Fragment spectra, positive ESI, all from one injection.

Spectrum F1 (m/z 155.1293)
{"data": [[58.066, 361], [69.045, 1006, "C3H5N2+ loss of C4H10N2"], [70.066, 390], [72.081, 1132, "C4H10N+ loss of C3H5N3"], [84.056, 222], [85.076, 263], [95.060, 272], [95.086, 291], [96.081, 261], [97.065, 463], [97.076, 489, "C5H9N2+ loss of C2H6N2"], [98.071, 438, "C4H8N3+ loss of C3H7N"], [98.097, 236], [110.072, 10000, "C5H8N3+ loss of C2H7N"], [111.075, 314], [111.092, 884, "C6H11N2+ loss of CH4N2"], [112.087, 1000, "C5H10N3+ loss of C2H5N"], [113.071, 216], [113.108, 445, "C6H13N2+ loss of CH2N2"], [114.103, 1871, "C5H12N3+ loss of C2H3N"], [138.103, 402, "C7H12N3+ loss of NH3"], [155.129, 2791, "C7H15N4+ (precursor)"]]}
ID: Composition C7H15N4+; not identified further. Eluted at 427 s.

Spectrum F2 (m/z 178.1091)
{"data": [[58.066, 832, "C3H8N+ loss of C5H4N4"], [68.050, 732, "C4H6N+ loss of C4H6N4"], [70.066, 560, "C4H8N+ loss of C4H4N4"], [73.029, 1050], [91.054, 441], [95.060, 2588, "C5H7N2+ loss of C3H5N3"], [96.056, 965, "C4H6N3+ loss of C4H6N2"], [97.076, 721, "C5H9N2+ loss of C3H3N3"], [109.076, 739, "C6H9N2+ loss of C2H3N3"], [110.072, 1702, "C5H8N3+ loss of C3H4N2"], [111.092, 627, "C6H11N2+ loss of C2HN3"], [119.049, 1498], [120.056, 776, "C6H6N3+ loss of C2H6N2"], [122.072, 555, "C6H8N3+ loss of C2H4N2"], [134.072, 732, "C7H8N3+ loss of CH4N2"], [136.087, 2223, "C7H10N3+ loss of CH2N2"], [137.083, 10000, "C6H9N4+ loss of C2H3N"], [138.086, 387], [138.103, 657, "C7H12N3+ loss of CN2"], [139.098, 641, "C6H11N4+ loss of C2HN"], [161.082, 1505, "C8H9N4+ loss of NH3"], [178.110, 2795, "C8H12N5+ (precursor)"]]}
ID: Composition C8H12N5+; not identified further. Eluted at 427 s.

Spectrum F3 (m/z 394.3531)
{"data": [[50.051, 553], [57.070, 657, "C4H9+"], [66.920, 670], [67.075, 712], [74.939, 591], [87.044, 1117, "C4H7O2+"], [89.060, 7803], [90.977, 754], [91.891, 2015], [91.893, 723], [123.043, 672], [133.086, 3962], [151.097, 954, "C6H15O4+"], [177.113, 795], [195.123, 10000, "C8H19O5+ loss of C13H29N"], [337.401, 959], [361.275, 826]]}
ID: Likely formula C21H44O5 ([M+NH4]+, ion C21H48NO5+). Likely class: Organooxygen compounds. Eluted at 429 s.
Ranked candidates for C21H44O5 [M+NH4]+: 2-[2-[2-(2-tridecoxyethoxy)ethoxy]ethoxy]ethanol, CCCCCCCCCCCCCOCCOCCOCCOCCO 0.13 | 2-[2-[2-(2-tridecan-7-yloxyethoxy)ethoxy]ethoxy]ethanol, CCCCCCC(CCCCCC)OCCOCCOCCOCCO 0.06 | CCCCCCCCCCCC(C)OCCOCCOCCOCCO (in silico) 0.04 | not listed 0.77

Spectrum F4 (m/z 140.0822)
{"data": [[57.045, 930, "C2H5N2+ loss of C4H5NO"], [58.029, 705, "C2H4NO+ loss of C4H6N2"], [58.066, 629, "C3H8N+ loss of C3H2N2O"], [59.061, 1382, "C2H7N2+ loss of C4H3NO"], [74.097, 2448], [81.045, 770, "C4H5N2+ loss of C2H5NO"], [82.065, 720, "C5H8N+ loss of CH2N2O"], [85.076, 547, "C4H9N2+ loss of C2HNO"], [95.060, 2388, "C5H7N2+ loss of CH3NO"], [97.076, 1211, "C5H9N2+ loss of HNCO"], [98.071, 10000, "C4H8N3+ loss of C2H2O"], [98.097, 889], [99.055, 1080, "C4H7N2O+ loss of C2H3N"], [99.092, 1342], [100.051, 906, "C3H6N3O+ loss of C3H4"], [112.087, 880, "C5H10N3+ loss of CO"], [113.964, 1182], [116.972, 760], [121.040, 610], [122.072, 4705, "C6H8N3+ loss of H2O"], [123.092, 560], [140.082, 2673, "C6H10N3O+ (precursor)"]]}
ID: Likely formula C6H9N3O ([M+H]+, ion C6H10N3O+). Eluted at 429 s.

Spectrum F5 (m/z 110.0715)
{"data": [[54.034, 66], [55.055, 68], [56.050, 110, "C3H6N+ loss of C2H2N2"], [58.053, 213], [67.029, 85, "C3H3N2+ loss of C2H5N"], [68.050, 845, "C4H6N+ loss of CH2N2"], [69.045, 1985, "C3H5N2+ loss of C2H3N"], [70.066, 992, "C4H8N+ loss of CN2"], [71.061, 64], [71.073, 67], [81.045, 98, "C4H5N2+ loss of CH3N"], [82.065, 144], [83.061, 485, "C4H7N2+ loss of HCN"], [84.081, 85], [88.004, 90], [93.045, 372, "C5H5N2+ loss of NH3"], [94.065, 195], [95.060, 71], [96.056, 139, "C4H6N3+ loss of CH2"], [96.068, 98], [108.056, 61], [110.072, 10000, "C5H8N3+ (precursor)"]]}
ID: Composition C5H8N3+; not identified further. Eluted at 430 s.

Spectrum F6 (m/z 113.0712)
{"data": [[54.034, 348, "C3H4N+ loss of C2H5NO"], [56.050, 773, "C3H6N+ loss of C2H3NO"], [57.045, 114], [58.066, 654, "C3H8N+ loss of C2HNO"], [59.061, 493, "C2H7N2+ loss of C3H2O"], [68.050, 657, "C4H6N+ loss of CH3NO"], [69.045, 3783, "C3H5N2+ loss of C2H4O"], [70.065, 3307, "C4H8N+ loss of HNCO"], [71.061, 2382, "C3H7N2+ loss of C2H2O"], [72.045, 158, "C3H6NO+ loss of C2H3N"], [72.064, 135], [72.081, 692], [73.076, 218], [83.061, 468, "C4H7N2+ loss of CH2O"], [85.076, 1155, "C4H9N2+ loss of CO"], [95.060, 2472, "C5H7N2+ loss of H2O"], [96.045, 241, "C5H6NO+ loss of NH3"], [96.064, 272], [96.081, 1775], [97.076, 1053], [97.084, 147], [113.071, 10000, "C5H9N2O+ (precursor)"]]}
ID: Likely formula C5H8N2O ([M+H]+, ion C5H9N2O+). Eluted at 432 s.
Ranked candidates for C5H8N2O [M+H]+: OCCn1ccnc1 0.24 | not listed 0.76

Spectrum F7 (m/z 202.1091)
{"data": [[70.065, 515, "C4H8N+ loss of C6H4N4"], [79.029, 865, "C4H3N2+ loss of C6H9N3"], [93.045, 914, "C5H5N2+ loss of C5H7N3"], [95.086, 685], [97.076, 594, "C5H9N2+ loss of C5H3N3"], [120.056, 2227, "C6H6N3+ loss of C4H6N2"], [120.848, 524], [121.064, 711], [122.072, 1064, "C6H8N3+ loss of C4H4N2"], [128.144, 2319], [134.072, 745, "C7H8N3+ loss of C3H4N2"], [136.087, 749, "C7H10N3+ loss of C3H2N2"], [157.050, 585], [160.087, 543, "C9H10N3+ loss of CH2N2"], [161.082, 10000, "C8H9N4+ loss of C2H3N"], [162.077, 1042, "C7H8N5+ loss of C3H4"], [162.090, 1483, "C8H10N4+•"], [162.907, 3557], [179.093, 1232], [187.098, 644], [193.912, 573], [202.109, 5669, "C10H12N5+ (precursor)"]]}
ID: Composition C10H12N5+; not identified further. Eluted at 433 s.

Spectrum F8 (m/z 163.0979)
{"data": [[54.034, 3098, "C3H4N+ loss of C5H7N3"], [81.045, 4309, "C4H5N2+ loss of C4H6N2"], [82.053, 4175], [83.061, 727, "C4H7N2+ loss of C4H4N2"], [95.060, 1238, "C5H7N2+ loss of C3H4N2"], [97.076, 1074, "C5H9N2+ loss of C3H2N2"], [98.071, 431, "C4H8N3+ loss of C4H3N"], [105.034, 577], [107.060, 461, "C6H7N2+ loss of C2H4N2"], [110.071, 883, "C5H8N3+ loss of C3H3N"], [121.064, 1085, "C6H7N3+•"], [121.076, 652, "C7H9N2+ loss of CH2N2"], [122.072, 10000, "C6H8N3+ loss of C2H3N"], [123.067, 1213, "C5H7N4+ loss of C3H4"], [123.075, 698], [123.079, 4058, "C6H9N3+•"], [124.087, 672, "C6H10N3+ loss of C2HN"], [136.087, 2003, "C7H10N3+ loss of HCN"], [140.082, 2163], [146.072, 407, "C8H8N3+ loss of NH3"], [148.087, 531], [163.098, 8467, "C8H11N4+ (precursor)"]]}
ID: Composition C8H11N4+; not identified further. Eluted at 434 s.

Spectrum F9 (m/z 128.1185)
{"data": [[58.066, 316], [59.061, 3816, "C2H7N2+ loss of C4H7N"], [60.045, 2432], [68.050, 275], [70.065, 4700, "C4H8N+ loss of C2H6N2"], [71.069, 215], [72.081, 179], [82.065, 217], [83.061, 1523, "C4H7N2+ loss of C2H7N"], [84.081, 346], [85.076, 3469, "C4H9N2+ loss of C2H5N"], [86.060, 370], [86.071, 226], [86.080, 187], [87.092, 312], [88.076, 201], [100.076, 298], [101.071, 172], [111.056, 226], [111.092, 10000, "C6H11N2+ loss of NH3"], [112.095, 582], [128.119, 1355, "C6H14N3+ (precursor)"]]}
ID: Composition C6H14N3+; not identified further. Eluted at 434 s.
Ranked candidates for C6H13N3 [M+H]+: 2-(2-methyl-4,5-dihydroimidazol-1-yl)ethanamine, CC1=NCCN1CCN 0.10 | not listed 0.90

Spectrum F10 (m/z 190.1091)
{"data": [[67.029, 1896, "C3H3N2+ loss of C6H9N3"], [68.050, 1087, "C4H6N+ loss of C5H6N4"], [80.050, 1688, "C5H6N+ loss of C4H6N4"], [81.045, 1017, "C4H5N2+ loss of C5H7N3"], [107.061, 2377, "C6H7N2+ loss of C3H5N3"], [108.056, 2196, "C5H6N3+ loss of C4H6N2"], [109.076, 1105, "C6H9N2+ loss of C3H3N3"], [110.072, 1635, "C5H8N3+ loss of C4H4N2"], [122.072, 2463, "C6H8N3+ loss of C3H4N2"], [124.087, 2153, "C6H10N3+ loss of C3H2N2"], [132.056, 1068, "C7H6N3+ loss of C2H6N2"], [132.988, 1475], [136.087, 1383, "C7H10N3+ loss of C2H2N2"], [147.067, 1028, "C7H7N4+ loss of C2H5N"], [148.087, 4548, "C8H10N3+ loss of CH2N2"], [149.083, 10000, "C7H9N4+ loss of C2H3N"], [150.090, 3186, "C7H10N4+•"], [150.103, 1251, "C8H12N3+ loss of CN2"], [163.098, 1716, "C8H11N4+ loss of HCN"], [173.083, 3022, "C9H9N4+ loss of NH3"], [175.098, 1063], [190.109, 7314, "C9H12N5+ (precursor)"]]}
ID: Composition C9H12N5+; not identified further. Eluted at 437 s.

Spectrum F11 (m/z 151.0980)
{"data": [[56.050, 544, "C3H6N+ loss of C4H5N3"], [68.050, 886, "C4H6N+ loss of C3H5N3"], [69.045, 1410, "C3H5N2+ loss of C4H6N2"], [70.065, 869, "C4H8N+ loss of C3H3N3"], [82.065, 656, "C5H8N+ loss of C2H3N3"], [83.061, 1548, "C4H7N2+ loss of C3H4N2"], [85.076, 620, "C4H9N2+ loss of C3H2N2"], [89.060, 1008], [93.045, 740, "C5H5N2+ loss of C2H6N2"], [95.061, 722, "C5H7N2+ loss of C2H4N2"], [97.076, 797, "C5H9N2+ loss of C2H2N2"], [108.056, 718, "C5H6N3+ loss of C2H5N"], [109.064, 564], [109.076, 2487, "C6H9N2+ loss of CH2N2"], [110.072, 6523, "C5H8N3+ loss of C2H3N"], [111.079, 8628], [111.092, 1255, "C6H11N2+ loss of CN2"], [112.087, 1785, "C5H10N3+ loss of C2HN"], [122.072, 1597, "C6H8N3+ loss of CH3N"], [124.087, 2076, "C6H10N3+ loss of HCN"], [134.072, 2578, "C7H8N3+ loss of NH3"], [151.098, 10000, "C7H11N4+ (precursor)"]]}
ID: Composition C7H11N4+; not identified further. Eluted at 437 s.

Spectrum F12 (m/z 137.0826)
{"data": [[55.030, 3042, "C2H3N2+ loss of C4H6N2"], [56.050, 4099, "C3H6N+ loss of C3H3N3"], [59.061, 696, "C2H7N2+ loss of C4H2N2"], [68.050, 1852, "C4H6N+ loss of C2H3N3"], [69.045, 1815, "C3H5N2+ loss of C3H4N2"], [70.066, 861, "C4H8N+ loss of C2HN3"], [79.029, 829, "C4H3N2+ loss of C2H6N2"], [80.050, 663, "C5H6N+ loss of CH3N3"], [82.065, 662, "C5H8N+ loss of CHN3"], [83.061, 1910, "C4H7N2+ loss of C2H2N2"], [95.060, 4827, "C5H7N2+ loss of CH2N2"], [96.056, 10000, "C4H6N3+ loss of C2H3N"], [96.068, 1755], [97.076, 3123, "C5H9N2+ loss of CN2"], [98.071, 847, "C4H8N3+ loss of C2HN"], [108.056, 666, "C5H6N3+ loss of CH3N"], [109.076, 2463], [110.071, 2311, "C5H8N3+ loss of HCN"], [111.056, 1122], [121.040, 884], [121.076, 2363], [137.083, 6021, "C6H9N4+ (precursor)"]]}
ID: Composition C6H9N4+; not identified further. Eluted at 438 s.

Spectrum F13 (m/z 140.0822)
{"data": [[56.050, 690, "C3H6N+ loss of C3H4N2O"], [57.045, 755, "C2H5N2+ loss of C4H5NO"], [58.029, 637, "C2H4NO+ loss of C4H6N2"], [58.066, 522, "C3H8N+ loss of C3H2N2O"], [59.061, 973, "C2H7N2+ loss of C4H3NO"], [71.061, 550, "C3H7N2+ loss of C3H3NO"], [74.097, 597], [81.045, 1065, "C4H5N2+ loss of C2H5NO"], [82.065, 491, "C5H8N+ loss of CH2N2O"], [95.060, 2812, "C5H7N2+ loss of CH3NO"], [97.076, 969, "C5H9N2+ loss of HNCO"], [98.071, 10000, "C4H8N3+ loss of C2H2O"], [99.055, 1125, "C4H7N2O+ loss of C2H3N"], [99.075, 487], [99.092, 917], [100.051, 1052, "C3H6N3O+ loss of C3H4"], [108.068, 496], [112.087, 632, "C5H10N3+ loss of CO"], [116.972, 558], [122.072, 4861, "C6H8N3+ loss of H2O"], [123.092, 627], [140.082, 2839, "C6H10N3O+ (precursor)"]]}
ID: Likely formula C6H9N3O ([M+H]+, ion C6H10N3O+). Eluted at 440 s.

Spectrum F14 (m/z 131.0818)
{"data": [[55.055, 356], [56.050, 309], [59.061, 1248, "C2H7N2+ loss of C3H4O2"], [60.045, 1910, "C2H6NO+ loss of C3H5NO"], [60.056, 348], [62.929, 933], [70.065, 596, "C4H8N+ loss of CH3NO2"], [71.050, 490, "C4H7O+ loss of CH4N2O"], [71.061, 550, "C3H7N2+ loss of C2H4O2"], [72.045, 331], [72.081, 3699, "C4H10N+ loss of CHNO2"], [74.097, 375], [84.081, 1506], [85.076, 10000, "C4H9N2+ loss of CH2O2"], [86.097, 7793], [87.092, 839, "C4H11N2+ loss of CO2"], [88.004, 479], [88.076, 1085, "C4H10NO+ loss of HNCO"], [113.071, 621, "C5H9N2O+ loss of H2O"], [113.107, 483], [121.966, 1044], [131.082, 302, "C5H11N2O2+ (precursor)"]]}
ID: Likely formula C5H10N2O2 ([M+H]+, ion C5H11N2O2+). Eluted at 440 s.

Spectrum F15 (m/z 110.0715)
{"data": [[54.034, 85], [56.050, 146, "C3H6N+ loss of C2H2N2"], [58.053, 297], [67.030, 69], [68.050, 826, "C4H6N+ loss of CH2N2"], [69.045, 2159, "C3H5N2+ loss of C2H3N"], [70.053, 172], [70.065, 880, "C4H8N+ loss of CN2"], [71.061, 72], [81.045, 181, "C4H5N2+ loss of CH3N"], [82.053, 87], [82.065, 126], [83.061, 571, "C4H7N2+ loss of HCN"], [84.081, 104], [88.004, 51], [93.045, 363, "C5H5N2+ loss of NH3"], [94.065, 231], [95.061, 77], [96.056, 72], [108.056, 77], [110.072, 10000, "C5H8N3+ (precursor)"]]}
ID: Composition C5H8N3+; not identified further. Eluted at 440 s.

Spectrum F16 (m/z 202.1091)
{"data": [[79.029, 617, "C4H3N2+ loss of C6H9N3"], [81.045, 333], [83.061, 376], [93.045, 453, "C5H5N2+ loss of C5H7N3"], [110.072, 457, "C5H8N3+ loss of C5H4N2"], [119.061, 409, "C7H7N2+ loss of C3H5N3"], [120.056, 1277, "C6H6N3+ loss of C4H6N2"], [121.064, 382], [122.072, 729, "C6H8N3+ loss of C4H4N2"], [124.087, 395], [128.144, 997], [134.072, 1122, "C7H8N3+ loss of C3H4N2"], [136.087, 818, "C7H10N3+ loss of C3H2N2"], [161.082, 10000, "C8H9N4+ loss of C2H3N"], [162.086, 665], [162.091, 433], [162.907, 779], [163.098, 720, "C8H11N4+ loss of C2HN"], [175.098, 758, "C9H11N4+ loss of HCN"], [179.093, 1982], [187.098, 537], [202.109, 4324, "C10H12N5+ (precursor)"]]}
ID: Composition C10H12N5+; not identified further. Eluted at 443 s.

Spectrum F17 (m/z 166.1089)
{"data": [[56.050, 434, "C3H6N+ loss of C4H6N4"], [59.061, 599, "C2H7N2+ loss of C5H5N3"], [67.029, 313], [70.065, 353], [81.045, 427, "C4H5N2+ loss of C3H7N3"], [83.061, 785, "C4H7N2+ loss of C3H5N3"], [85.076, 330], [97.076, 360], [98.071, 320], [107.061, 550, "C6H7N2+ loss of CH5N3"], [109.076, 831, "C6H9N2+ loss of CH3N3"], [111.092, 374], [122.072, 1004, "C6H8N3+ loss of CH4N2"], [123.092, 376], [124.087, 6147, "C6H10N3+ loss of CH2N2"], [125.083, 10000, "C5H9N4+ loss of C2H3N"], [126.086, 413], [126.103, 363], [148.087, 675], [149.082, 860, "C7H9N4+ loss of NH3"], [150.103, 1006], [166.109, 1628, "C7H12N5+ (precursor)"]]}
ID: Composition C7H12N5+; not identified further. Eluted at 444 s.

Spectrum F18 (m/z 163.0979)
{"data": [[54.034, 3586, "C3H4N+ loss of C5H7N3"], [80.037, 433], [81.045, 4641, "C4H5N2+ loss of C4H6N2"], [82.040, 560, "C3H4N3+ loss of C5H7N"], [82.053, 4329], [83.061, 609, "C4H7N2+ loss of C4H4N2"], [95.061, 1071, "C5H7N2+ loss of C3H4N2"], [97.076, 875, "C5H9N2+ loss of C3H2N2"], [107.061, 568, "C6H7N2+ loss of C2H4N2"], [110.072, 510, "C5H8N3+ loss of C3H3N"], [121.064, 1260, "C6H7N3+•"], [121.076, 720, "C7H9N2+ loss of CH2N2"], [122.072, 10000, "C6H8N3+ loss of C2H3N"], [123.067, 1110, "C5H7N4+ loss of C3H4"], [123.075, 568], [123.079, 4292, "C6H9N3+•"], [124.087, 729, "C6H10N3+ loss of C2HN"], [136.087, 2064, "C7H10N3+ loss of HCN"], [140.082, 2367], [146.072, 583, "C8H8N3+ loss of NH3"], [148.087, 634], [163.098, 9185, "C8H11N4+ (precursor)"]]}
ID: Composition C8H11N4+; not identified further. Eluted at 444 s.

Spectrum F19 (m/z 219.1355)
{"data": [[70.066, 845, "C4H8N+ loss of C6H7N5"], [80.948, 1075], [82.945, 1251], [97.076, 939, "C5H9N2+ loss of C5H6N4"], [109.076, 770, "C6H9N2+ loss of C4H6N4"], [110.072, 1947, "C5H8N3+ loss of C5H7N3"], [111.092, 748, "C6H11N2+ loss of C4H4N4"], [112.087, 1824, "C5H10N3+ loss of C5H5N3"], [122.072, 1055, "C6H8N3+ loss of C4H7N3"], [134.072, 908, "C7H8N3+ loss of C3H7N3"], [136.088, 2168, "C7H10N3+ loss of C3H5N3"], [137.083, 5649, "C6H9N4+ loss of C4H6N2"], [138.103, 1416, "C7H12N3+ loss of C3H3N3"], [149.083, 945, "C7H9N4+ loss of C3H6N2"], [161.083, 3293, "C8H9N4+ loss of C2H6N2"], [175.099, 1086, "C9H11N4+ loss of CH4N2"], [176.094, 1216, "C8H10N5+ loss of C2H5N"], [177.114, 1414], [178.109, 10000, "C8H12N5+ loss of C2H3N"], [179.093, 3142], [202.110, 1792, "C10H12N5+ loss of NH3"], [219.135, 4163, "C10H15N6+ (precursor)"]]}
ID: Composition C10H15N6+; not identified further. Eluted at 444 s.

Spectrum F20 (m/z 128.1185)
{"data": [[56.050, 215], [58.066, 489, "C3H8N+ loss of C3H6N2"], [59.061, 3364, "C2H7N2+ loss of C4H7N"], [60.045, 2102], [68.050, 247], [70.066, 4983, "C4H8N+ loss of C2H6N2"], [71.069, 236], [72.081, 271], [83.061, 1326, "C4H7N2+ loss of C2H7N"], [84.081, 416, "C5H10N+ loss of CH4N2"], [85.076, 3499, "C4H9N2+ loss of C2H5N"], [86.060, 526], [86.071, 243], [86.080, 196], [86.097, 256], [87.092, 272], [98.071, 203], [100.076, 216], [111.055, 215], [111.092, 10000, "C6H11N2+ loss of NH3"], [112.095, 646], [128.119, 1508, "C6H14N3+ (precursor)"]]}
ID: Composition C6H14N3+; not identified further. Eluted at 445 s.
Ranked candidates for C6H13N3 [M+H]+: 2-(2-methyl-4,5-dihydroimidazol-1-yl)ethanamine, CC1=NCCN1CCN 0.10 | not listed 0.90

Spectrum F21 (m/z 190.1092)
{"data": [[66.034, 707, "C4H4N+ loss of C5H8N4"], [67.030, 2700, "C3H3N2+ loss of C6H9N3"], [80.050, 1299, "C5H6N+ loss of C4H6N4"], [81.045, 807, "C4H5N2+ loss of C5H7N3"], [83.061, 775, "C4H7N2+ loss of C5H5N3"], [107.061, 1808, "C6H7N2+ loss of C3H5N3"], [108.056, 1713, "C5H6N3+ loss of C4H6N2"], [109.076, 843, "C6H9N2+ loss of C3H3N3"], [110.071, 2119, "C5H8N3+ loss of C4H4N2"], [111.079, 1047], [122.072, 1694, "C6H8N3+ loss of C3H4N2"], [124.087, 1179, "C6H10N3+ loss of C3H2N2"], [132.056, 905, "C7H6N3+ loss of C2H6N2"], [136.087, 853, "C7H10N3+ loss of C2H2N2"], [148.087, 3462, "C8H10N3+ loss of CH2N2"], [149.083, 10000, "C7H9N4+ loss of C2H3N"], [150.090, 2095, "C7H10N4+•"], [150.103, 833, "C8H12N3+ loss of CN2"], [163.098, 1354, "C8H11N4+ loss of HCN"], [173.083, 2654, "C9H9N4+ loss of NH3"], [175.098, 919], [190.109, 5752, "C9H12N5+ (precursor)"]]}
ID: Composition C9H12N5+; not identified further. Eluted at 447 s.

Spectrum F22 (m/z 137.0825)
{"data": [[54.034, 544, "C3H4N+ loss of C3H5N3"], [55.030, 2925, "C2H3N2+ loss of C4H6N2"], [56.050, 3628, "C3H6N+ loss of C3H3N3"], [59.061, 875, "C2H7N2+ loss of C4H2N2"], [68.050, 1110, "C4H6N+ loss of C2H3N3"], [69.045, 1442, "C3H5N2+ loss of C3H4N2"], [70.066, 518, "C4H8N+ loss of C2HN3"], [79.029, 856, "C4H3N2+ loss of C2H6N2"], [80.050, 551, "C5H6N+ loss of CH3N3"], [81.045, 700, "C4H5N2+ loss of C2H4N2"], [83.061, 1633, "C4H7N2+ loss of C2H2N2"], [95.060, 3691, "C5H7N2+ loss of CH2N2"], [96.056, 10000, "C4H6N3+ loss of C2H3N"], [97.064, 897], [97.076, 2534, "C5H9N2+ loss of CN2"], [98.071, 707, "C4H8N3+ loss of C2HN"], [108.056, 551, "C5H6N3+ loss of CH3N"], [109.076, 1826], [110.072, 1904, "C5H8N3+ loss of HCN"], [111.055, 519], [121.076, 1356], [137.083, 5562, "C6H9N4+ (precursor)"]]}
ID: Composition C6H9N4+; not identified further. Eluted at 448 s.

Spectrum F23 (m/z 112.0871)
{"data": [[54.034, 282, "C3H4N+ loss of C2H6N2"], [56.050, 408, "C3H6N+ loss of C2H4N2"], [58.053, 309], [58.066, 222, "C3H8N+ loss of C2H2N2"], [59.061, 267, "C2H7N2+ loss of C3H3N"], [68.050, 557, "C4H6N+ loss of CH4N2"], [69.045, 642, "C3H5N2+ loss of C2H5N"], [70.065, 1935, "C4H8N+ loss of CH2N2"], [71.061, 2581, "C3H7N2+ loss of C2H3N"], [72.081, 151, "C4H10N+ loss of CN2"], [81.045, 141, "C4H5N2+ loss of CH5N"], [83.061, 391, "C4H7N2+ loss of CH3N"], [84.056, 72], [84.081, 123], [85.076, 725, "C4H9N2+ loss of HCN"], [94.065, 157], [95.060, 1311, "C5H7N2+ loss of NH3"], [96.056, 98], [96.081, 722], [97.076, 101], [110.072, 550], [112.087, 10000, "C5H10N3+ (precursor)"]]}
ID: Composition C5H10N3+; not identified further. Eluted at 451 s.

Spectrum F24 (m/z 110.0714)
{"data": [[54.034, 147, "C3H4N+ loss of C2H4N2"], [56.050, 199, "C3H6N+ loss of C2H2N2"], [58.053, 512], [67.029, 77], [68.050, 882, "C4H6N+ loss of CH2N2"], [69.045, 2505, "C3H5N2+ loss of C2H3N"], [70.053, 273], [70.065, 919, "C4H8N+ loss of CN2"], [71.061, 96], [81.045, 387, "C4H5N2+ loss of CH3N"], [82.053, 133], [82.065, 150], [83.061, 659, "C4H7N2+ loss of HCN"], [84.081, 112], [88.004, 82], [93.045, 476, "C5H5N2+ loss of NH3"], [94.065, 228], [95.060, 138], [96.056, 179, "C4H6N3+ loss of CH2"], [96.068, 81], [108.056, 139], [110.071, 10000, "C5H8N3+ (precursor)"]]}
ID: Composition C5H8N3+; not identified further. Eluted at 452 s.

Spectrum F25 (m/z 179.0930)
{"data": [[59.061, 461, "C2H7N2+ loss of C6H4N2O"], [68.050, 605, "C4H6N+ loss of C4H5N3O"], [69.045, 435, "C3H5N2+ loss of C5H6N2O"], [70.065, 407, "C4H8N+ loss of C4H3N3O"], [95.061, 2494, "C5H7N2+ loss of C3H4N2O"], [96.056, 793, "C4H6N3+ loss of C4H5NO"], [97.076, 766, "C5H9N2+ loss of C3H2N2O"], [110.072, 1051, "C5H8N3+ loss of C3H3NO"], [111.092, 423, "C6H11N2+ loss of C2N2O"], [112.087, 536, "C5H10N3+ loss of C3HNO"], [120.056, 726, "C6H6N3+ loss of C2H5NO"], [122.071, 690, "C6H8N3+ loss of C2H3NO"], [124.087, 322], [134.072, 396], [136.087, 1146, "C7H10N3+ loss of HNCO"], [137.083, 10000, "C6H9N4+ loss of C2H2O"], [138.067, 418, "C6H8N3O+ loss of C2H3N"], [138.086, 748], [138.103, 851], [139.098, 727], [161.082, 1912, "C8H9N4+ loss of H2O"], [179.093, 1752, "C8H11N4O+ (precursor)"]]}
ID: Composition C8H11N4O+; not identified further. Eluted at 453 s.

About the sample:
Organism: Homo sapiens
Instrument: Q Exactive
Study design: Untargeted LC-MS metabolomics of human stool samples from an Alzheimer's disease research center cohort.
Material: stool
Dataset: U19 Stanford ADRC Samples
